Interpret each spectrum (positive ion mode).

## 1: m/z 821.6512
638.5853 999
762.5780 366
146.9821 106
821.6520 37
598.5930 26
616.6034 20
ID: Ion C46H91N2NaO6P+, likely [M+Na]+ of C46H91N2O6P; structure open. Class: Sphingolipids. (p = 0.99). Retention time: 1381 s.
Peak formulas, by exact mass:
- m/z 821.6520 C46H91N2NaO6P+ precursor
- m/z 762.5780 C43H82NNaO6P+ (C3H9N lost)
- m/z 146.9821 C2H5NaO4P+

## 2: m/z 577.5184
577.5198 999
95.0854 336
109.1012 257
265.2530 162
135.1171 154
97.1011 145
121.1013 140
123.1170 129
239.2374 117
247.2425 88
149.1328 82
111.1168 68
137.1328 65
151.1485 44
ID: Ion formula C37H69O4+; adduct and structure open. (p = 1.00). Retention time: 1401 s.
Peak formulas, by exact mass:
- m/z 577.5198 C37H69O4+ precursor
- m/z 265.2530 C18H33O+
- m/z 247.2425 C18H31+
- m/z 239.2374 C16H31O+
- m/z 151.1485 C11H19+
- m/z 149.1328 C11H17+
- m/z 137.1328 C10H17+
- m/z 135.1171 C10H15+
- m/z 123.1170 C9H15+
- m/z 121.1013 C9H13+
- m/z 111.1168 C8H15+
- m/z 109.1012 C8H13+
- m/z 97.1011 C7H13+
- m/z 95.0854 C7H11+

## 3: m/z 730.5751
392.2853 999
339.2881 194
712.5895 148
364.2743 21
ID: Ion formula C41H81NO7P+; adduct and structure open. Class: Glycerophospholipids. (p = 0.95). Retention time: 1383 s.
Peak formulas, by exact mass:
- m/z 339.2881 C21H39O3+

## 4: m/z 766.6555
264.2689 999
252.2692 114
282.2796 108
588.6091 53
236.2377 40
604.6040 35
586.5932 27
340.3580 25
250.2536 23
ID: Ion C46H88NO7+, likely [M+H-H2O]+ of C46H89NO8; structure open. (p = 0.99). Retention time: 1413 s.
Peak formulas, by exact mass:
- m/z 588.6091 C40H78NO+ (C6H10O6 lost)
- m/z 282.2796 C18H36NO+
- m/z 264.2689 C18H34N+
- m/z 252.2692 C17H34N+
- m/z 236.2377 C16H30N+

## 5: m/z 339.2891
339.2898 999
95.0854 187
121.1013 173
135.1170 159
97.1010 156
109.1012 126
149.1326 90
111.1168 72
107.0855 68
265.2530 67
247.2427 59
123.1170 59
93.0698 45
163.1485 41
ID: Ion formula C21H39O3+; adduct and structure open. (p = 1.00). Retention time: 1407 s.
Peak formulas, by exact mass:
- m/z 339.2898 C21H39O3+ precursor
- m/z 265.2530 C18H33O+ (C3H6O2 lost)
- m/z 247.2427 C18H31+ (C3H8O3 lost)
- m/z 163.1485 C12H19+ (C9H20O3 lost)
- m/z 149.1326 C11H17+ (C10H22O3 lost)
- m/z 135.1170 C10H15+
- m/z 123.1170 C9H15+
- m/z 121.1013 C9H13+
- m/z 111.1168 C8H15+
- m/z 109.1012 C8H13+
- m/z 107.0855 C8H11+
- m/z 97.1010 C7H13+
- m/z 95.0854 C7H11+
- m/z 93.0698 C7H9+

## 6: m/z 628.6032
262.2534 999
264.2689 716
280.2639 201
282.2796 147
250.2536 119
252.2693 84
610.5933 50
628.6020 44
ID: Fragments are those of a ceramide. Mass fits Cer 42:3;O2, C42H79NO3, as [M+H-H2O]+. Sum composition; the individual chains are not resolved. Retention time: 1423 s.
Peak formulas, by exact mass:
- m/z 628.6020 C42H78NO2+ precursor
- m/z 610.5933 C42H76NO+ (H2O lost)
- m/z 282.2796 C18H36NO+
- m/z 280.2639 C18H34NO+
- m/z 264.2689 C18H34N+
- m/z 262.2534 C18H32N+
- m/z 252.2693 C17H34N+
- m/z 250.2536 C17H32N+

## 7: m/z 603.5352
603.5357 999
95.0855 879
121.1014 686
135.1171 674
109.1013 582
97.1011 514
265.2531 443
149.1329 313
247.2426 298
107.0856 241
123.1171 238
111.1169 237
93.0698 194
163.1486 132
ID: Ion formula C39H71O4+; adduct and structure open. Class: Glycerolipids. (p = 1.00). Retention time: 1405 s.
Peak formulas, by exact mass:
- m/z 603.5357 C39H71O4+ precursor
- m/z 265.2531 C18H33O+
- m/z 247.2426 C18H31+
- m/z 163.1486 C12H19+
- m/z 149.1329 C11H17+
- m/z 135.1171 C10H15+
- m/z 123.1171 C9H15+
- m/z 121.1014 C9H13+
- m/z 111.1169 C8H15+
- m/z 109.1013 C8H13+
- m/z 107.0856 C8H11+
- m/z 97.1011 C7H13+
- m/z 95.0855 C7H11+
- m/z 93.0698 C7H9+

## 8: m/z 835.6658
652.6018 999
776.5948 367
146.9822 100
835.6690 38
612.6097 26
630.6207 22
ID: [M+Na]+ of SM 42:2;O2, C47H93N2O6P. (p = 0.95). Retention time: 1407 s.
Peak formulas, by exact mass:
- m/z 835.6690 C47H93N2NaO6P+ precursor
- m/z 776.5948 C44H84NNaO6P+ (C3H9N lost)
- m/z 146.9822 C2H5NaO4P+

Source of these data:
Species: Homo sapiens
Instrument: LTQ Velos ETD
Preparation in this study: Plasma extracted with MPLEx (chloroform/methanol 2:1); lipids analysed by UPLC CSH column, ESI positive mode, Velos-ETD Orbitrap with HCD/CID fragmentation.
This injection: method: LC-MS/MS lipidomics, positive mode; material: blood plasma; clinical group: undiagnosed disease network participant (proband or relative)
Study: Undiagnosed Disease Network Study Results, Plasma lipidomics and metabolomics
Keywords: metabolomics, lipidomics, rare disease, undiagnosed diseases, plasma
